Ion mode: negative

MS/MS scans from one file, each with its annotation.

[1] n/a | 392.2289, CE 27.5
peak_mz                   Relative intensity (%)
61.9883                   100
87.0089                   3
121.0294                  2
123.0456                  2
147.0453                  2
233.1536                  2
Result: Precursor ion composition C18H34NO8-; no structure assigned.

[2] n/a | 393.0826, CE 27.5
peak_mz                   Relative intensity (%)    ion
147.0451                  56                        C9H7O2-
159.0450                  21                        C10H7O2-
161.0606                  26                        C10H9O2-
185.0607                  27                        C12H9O2-
201.0556                  34                        C12H9O3- (C6H8O7 lost)
203.0713                  100                       C12H11O3- (C6H6O7 lost)
227.0713                  32                        C14H11O3- (C4H6O7 lost)
229.0503                  34                        C13H9O4- (C5H8O6 lost)
230.0581                  24                        C13H10O4-•
255.0663                  19                        C15H11O4- (C3H6O6 lost)
Result: C18H17O10-; most likely C18H18O10 as [M-H]-. No structure assigned. (p = 0.95)

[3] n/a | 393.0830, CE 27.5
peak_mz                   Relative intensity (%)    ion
59.0138                   95                        C2H3O2-
147.0451                  57                        C9H7O2-
159.0449                  34                        C10H7O2-
161.0607                  29                        C10H9O2-
185.0603                  36                        C12H9O2-
201.0558                  37                        C12H9O3- (C6H8O7 lost)
203.0712                  100                       C12H11O3- (C6H6O7 lost)
227.0711                  41                        C14H11O3- (C4H6O7 lost)
229.0507                  32                        C13H9O4- (C5H8O6 lost)
261.1344                  32
Result: C18H17O10-; most likely C18H18O10 as [M-H]-. No structure assigned. (p = 0.91)

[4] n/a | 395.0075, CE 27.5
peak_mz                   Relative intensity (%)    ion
61.9874                   12
79.9565                   31
87.0078                   17
132.0302                  7
231.0658                  7                         C13H11O4- (C3O6S lost)
259.0608                  12                        C14H11O5- (C2O5S lost)
300.0270                  33                        C15H8O7-•
379.9840                  64                        C15H8O10S-•
380.9874                  8
395.0075                  100                       C16H11O10S- (precursor)
Result: The ion is C16H11O10S-. (p = 0.96)

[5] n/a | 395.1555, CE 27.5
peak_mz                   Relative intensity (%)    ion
59.0138                   88                        C2H3O2-
71.0138                   100                       C3H3O2-
73.0294                   31                        C3H5O2-
89.0244                   100                       C3H5O3-
99.0088                   29                        C4H3O3-
101.0244                  66                        C4H5O3-
113.0245                  31                        C5H5O3-
149.0455                  46                        C5H9O5-
161.0455                  29                        C6H9O5-
395.1554                  81                        C16H27O11- (precursor)
Result: The ion is C16H27O11-. (p = 1.00)

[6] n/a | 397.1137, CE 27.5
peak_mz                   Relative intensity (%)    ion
93.0345                   4                         C6H5O-
121.0295                  10                        C7H5O2-
147.0449                  5                         C9H7O2-
149.0243                  69                        C8H5O3-
164.0478                  53                        C9H8O3-•
173.0454                  8                         C7H9O5-
191.0559                  6                         C7H11O6-
223.0609                  100                       C11H11O5- (C7H10O5 lost)
224.0645                  7
397.1135                  7                         C18H21O10- (precursor)
Result: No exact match. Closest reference: Sinapoyl malate, COc1cc(C=CC(=O)OC(CC(=O)O)C(=O)O)cc(OC)c1O ([M-H]- 339.0722), shifted by +58.0419 (+C3H6O). Ion C18H21O10-, neutral C18H22O10. The link is tentative.

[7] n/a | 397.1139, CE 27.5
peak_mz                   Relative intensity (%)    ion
59.0137                   24                        C2H3O2-
71.0138                   24                        C3H3O2-
75.0087                   25                        C2H3O3-
85.0295                   26                        C4H5O2-
87.0088                   16                        C3H3O3-
99.0088                   14                        C4H3O3-
113.0245                  33                        C5H5O3-
147.0452                  100                       C9H7O2-
249.0613                  73                        C9H13O8- (C9H8O2 lost)
397.1128                  89                        C18H21O10- (precursor)
Result: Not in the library, but it fragments like 6-(3-benzoyloxy-2-hydroxypropoxy)-3,4,5-trihydroxyoxane-2-carboxylic acid (O=C(OCC(O)COC1OC(C(=O)O)C(O)C(O)C1O)c1ccccc1) offset by +26.0157 = +C2H2. So [M-H]- of C18H22O10. Reads as C2H2 more (two carbons and a double bond).

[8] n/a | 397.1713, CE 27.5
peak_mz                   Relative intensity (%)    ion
59.0138                   35                        C2H3O2-
71.0138                   64                        C3H3O2-
73.0294                   23                        C3H5O2-
85.0295                   26                        C4H5O2-
89.0245                   27                        C3H5O3-
101.0245                  46                        C4H5O3-
113.0245                  23                        C5H5O3-
161.0456                  27                        C6H9O5-
265.1291                  59                        C11H21O7- (C5H8O4 lost)
397.1713                  100                       C16H29O11- (precursor)
Result: The ion is C16H29O11-. (p = 1.00)
